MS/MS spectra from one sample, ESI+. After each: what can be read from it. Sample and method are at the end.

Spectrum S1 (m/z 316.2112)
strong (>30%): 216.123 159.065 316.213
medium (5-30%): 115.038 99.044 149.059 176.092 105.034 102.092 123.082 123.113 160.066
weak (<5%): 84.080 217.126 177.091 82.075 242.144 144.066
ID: Main product ions: 216.123 C10H18NO4+, 159.065 C7H11O4+, 115.038 C5H7O3+, 99.044 C5H7O2+. Likely formula C16H29NO5 ([M+H]+, ion C16H30NO5+). Confidence 0.96. It comes off at 1.6 min.
Possible structures for C16H29NO5 [M+H]+ (probability): COC(=O)CCC(=O)OCCN1C(C)(C)CC(O)CC1(C)C, p=0.62; C=C(CC(=O)OC)OOCCN1C(C)(C)CC(O)CC1(C)C, p=0.06; COC(=O)CCC(=O)OCCN1C(C)(C)CCC(O)C1(C)C, p=0.03; none of these, p=0.29

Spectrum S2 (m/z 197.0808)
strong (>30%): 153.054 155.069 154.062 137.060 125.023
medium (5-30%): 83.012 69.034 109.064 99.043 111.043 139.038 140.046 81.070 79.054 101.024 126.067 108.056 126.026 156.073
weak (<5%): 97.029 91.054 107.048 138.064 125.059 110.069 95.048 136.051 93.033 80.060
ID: Likely formula C10H12O4 ([M+H]+, ion C10H13O4+). Confidence 0.99. It comes off at 2.5 min.
Possible structures for C10H12O4 [M+H]+ (probability): CC(=O)C(C)c1cc(O)c(C)c(=O)o1 (in silico), p=0.12; none of these, p=0.88

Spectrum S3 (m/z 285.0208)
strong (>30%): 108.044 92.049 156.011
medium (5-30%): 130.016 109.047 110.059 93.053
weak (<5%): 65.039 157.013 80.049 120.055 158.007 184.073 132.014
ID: Putatively Sulfachloropyridazine (C10H9ClN4O2S, [M+H]+): Nc1ccc(S(=O)(=O)Nc2ccc(Cl)nn2)cc1. (Benzene and substituted derivatives). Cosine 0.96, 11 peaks. It comes off at 2.8 min.

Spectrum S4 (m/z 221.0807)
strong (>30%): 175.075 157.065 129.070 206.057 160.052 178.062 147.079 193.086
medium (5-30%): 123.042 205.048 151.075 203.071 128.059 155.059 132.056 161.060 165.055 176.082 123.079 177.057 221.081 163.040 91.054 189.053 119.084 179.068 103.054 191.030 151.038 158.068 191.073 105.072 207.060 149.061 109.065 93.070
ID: Likely formula C12H12O4 ([M+H]+, ion C12H13O4+). Confidence 0.95. It comes off at 3.7 min.

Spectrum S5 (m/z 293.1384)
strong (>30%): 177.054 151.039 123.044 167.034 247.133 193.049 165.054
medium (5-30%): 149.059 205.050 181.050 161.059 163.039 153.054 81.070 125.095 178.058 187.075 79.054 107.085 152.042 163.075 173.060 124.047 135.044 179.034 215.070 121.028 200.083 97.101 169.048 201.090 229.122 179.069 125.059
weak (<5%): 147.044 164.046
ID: Neutral formula C16H20O5 ([M+H]+); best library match curvularin, SMILES CC1CCCCCC(=O)c2c(O)cc(O)cc2CC(=O)O1. Stereochemistry is not determined. Compound class: Phenylpropanoids and polyketides / Macrolides and analogues. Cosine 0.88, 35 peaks. It comes off at 3.8 min.

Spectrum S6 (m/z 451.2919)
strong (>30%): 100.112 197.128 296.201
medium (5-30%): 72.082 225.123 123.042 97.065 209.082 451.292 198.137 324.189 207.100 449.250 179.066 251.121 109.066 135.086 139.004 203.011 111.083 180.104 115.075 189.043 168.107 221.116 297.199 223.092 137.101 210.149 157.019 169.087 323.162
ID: Composition C23H39N4O5+; not identified further. Confidence 0.92. It comes off at 4.1 min.

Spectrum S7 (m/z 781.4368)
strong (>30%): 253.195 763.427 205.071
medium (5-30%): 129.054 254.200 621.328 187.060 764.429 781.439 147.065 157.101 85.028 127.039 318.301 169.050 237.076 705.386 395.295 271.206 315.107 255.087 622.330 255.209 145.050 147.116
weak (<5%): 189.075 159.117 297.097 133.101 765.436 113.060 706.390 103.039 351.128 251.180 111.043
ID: Peaks explained: 253.195 C19H25+, 205.071 C8H13O6+. Likely formula C41H64O14 ([M+H]+, ion C41H65O14+). Likely class: Steroids and steroid derivatives. Confidence 0.95. It comes off at 4.4 min.

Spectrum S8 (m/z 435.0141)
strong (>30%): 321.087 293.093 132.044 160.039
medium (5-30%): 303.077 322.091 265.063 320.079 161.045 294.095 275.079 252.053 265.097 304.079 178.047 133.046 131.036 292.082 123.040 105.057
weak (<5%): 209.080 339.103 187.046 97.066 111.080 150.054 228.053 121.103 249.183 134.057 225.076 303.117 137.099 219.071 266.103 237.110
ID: Unassigned. It comes off at 4.6 min.

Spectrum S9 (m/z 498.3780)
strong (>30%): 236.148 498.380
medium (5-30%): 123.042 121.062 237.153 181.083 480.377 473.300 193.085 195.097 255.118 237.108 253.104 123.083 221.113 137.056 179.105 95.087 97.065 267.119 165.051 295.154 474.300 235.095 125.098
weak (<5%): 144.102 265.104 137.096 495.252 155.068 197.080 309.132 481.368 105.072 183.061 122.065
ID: Lipid: LDGTS 18:2 (C28H51NO6, [M+H]+). It comes off at 5.1 min.

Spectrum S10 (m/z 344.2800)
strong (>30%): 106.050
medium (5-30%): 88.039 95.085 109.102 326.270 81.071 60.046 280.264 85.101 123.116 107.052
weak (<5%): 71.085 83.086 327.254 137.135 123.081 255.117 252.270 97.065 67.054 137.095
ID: Peaks explained: 106.050 C3H8NO3+, 95.085 C7H11+, 88.039 C3H6NO2+. Neutral formula C19H37NO4 ([M+H]+); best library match Ser-C16:0, SMILES CCCCCCCCCCCCCCCC(=O)NC(CO)C(=O)O. Chain, branch and double-bond positions are not determined. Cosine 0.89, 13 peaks. It comes off at 5.5 min.

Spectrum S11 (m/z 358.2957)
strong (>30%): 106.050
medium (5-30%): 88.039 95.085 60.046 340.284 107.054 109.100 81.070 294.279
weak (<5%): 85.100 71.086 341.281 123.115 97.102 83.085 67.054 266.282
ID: Assigned ions: 106.050 C3H8NO3+, 95.085 C7H11+, 88.039 C3H6NO2+. Composition C20H40NO4+; not identified further. Confidence 1.00. It comes off at 5.7 min.

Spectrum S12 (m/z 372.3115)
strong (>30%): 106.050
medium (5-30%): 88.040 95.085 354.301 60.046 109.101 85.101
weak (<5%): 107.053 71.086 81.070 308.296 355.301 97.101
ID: Assigned ions: 106.050 C3H8NO3+, 88.040 C3H6NO2+. Putatively Ser-C18:0 (C21H41NO4, [M+H]+): CCCCCCCCCCCCCCCCCC(=O)NC(CO)C(=O)O Branching and double-bond position are not determined by this spectrum. It comes off at 6.0 min.

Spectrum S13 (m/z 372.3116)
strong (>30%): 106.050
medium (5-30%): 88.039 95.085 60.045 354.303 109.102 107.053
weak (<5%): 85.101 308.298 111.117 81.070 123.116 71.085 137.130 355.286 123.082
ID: Ser-C18:0, C21H41NO4, [M+H]+, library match (level 2). SMILES CCCCCCCCCCCCCCCCCC(=O)NC(CO)C(=O)O The spectrum does not place double bonds or branches. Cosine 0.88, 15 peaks. It comes off at 6.0 min.

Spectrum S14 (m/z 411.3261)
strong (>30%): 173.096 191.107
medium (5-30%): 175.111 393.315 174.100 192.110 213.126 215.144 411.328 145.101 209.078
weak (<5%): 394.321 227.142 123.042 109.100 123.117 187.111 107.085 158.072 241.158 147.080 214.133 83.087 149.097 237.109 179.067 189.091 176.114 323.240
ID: Composition C28H43O2+; not identified further. Likely class: Steroids and steroid derivatives. Confidence 1.00. It comes off at 6.3 min.

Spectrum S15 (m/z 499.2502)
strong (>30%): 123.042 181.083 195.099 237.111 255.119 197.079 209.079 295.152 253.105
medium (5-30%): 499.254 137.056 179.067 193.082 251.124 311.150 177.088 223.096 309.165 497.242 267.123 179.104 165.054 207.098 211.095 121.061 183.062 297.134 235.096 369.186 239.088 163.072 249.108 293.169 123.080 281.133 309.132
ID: No confident match or formula. It comes off at 7.0 min.

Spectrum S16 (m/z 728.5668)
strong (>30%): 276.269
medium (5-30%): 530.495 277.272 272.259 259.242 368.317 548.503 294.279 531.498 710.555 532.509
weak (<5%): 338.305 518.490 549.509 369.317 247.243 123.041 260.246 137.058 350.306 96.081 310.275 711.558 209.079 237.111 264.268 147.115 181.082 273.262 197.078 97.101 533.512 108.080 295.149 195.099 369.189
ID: Lipid HexCer 35:2;O3 (C41H77NO9, [M+H]+); chains and positions are not fixed. Confidence 0.95. It comes off at 7.2 min.

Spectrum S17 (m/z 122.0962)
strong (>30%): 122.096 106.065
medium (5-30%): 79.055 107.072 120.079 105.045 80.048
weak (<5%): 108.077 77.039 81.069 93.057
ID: Fragments: 106.065 C7H8N+, 81.069 C6H9+, 79.055 C6H7+, 77.039 C6H5+. Likely formula C8H11N ([M+H]+, ion C8H12N+). Likely class: Pyridines and derivatives. Confidence 0.99. It comes off at 7.5 min.
Possible structures for C8H11N [M+H]+ (probability): 2,4,6-Trimethylpyridine, Cc1cc(C)nc(C)c1, p=0.38; 2,3,6-trimethylpyridine, Cc1ccc(C)c(C)n1, p=0.04; none of these, p=0.58

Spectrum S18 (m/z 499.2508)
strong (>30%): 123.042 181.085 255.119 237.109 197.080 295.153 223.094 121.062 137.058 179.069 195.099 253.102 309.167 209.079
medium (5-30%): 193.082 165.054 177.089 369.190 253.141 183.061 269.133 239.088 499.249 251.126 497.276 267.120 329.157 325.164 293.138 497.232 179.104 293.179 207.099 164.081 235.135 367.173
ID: No annotation. It comes off at 7.9 min.

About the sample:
Source: Acrodontium salmoneum
Instrument: impact HD
Preparation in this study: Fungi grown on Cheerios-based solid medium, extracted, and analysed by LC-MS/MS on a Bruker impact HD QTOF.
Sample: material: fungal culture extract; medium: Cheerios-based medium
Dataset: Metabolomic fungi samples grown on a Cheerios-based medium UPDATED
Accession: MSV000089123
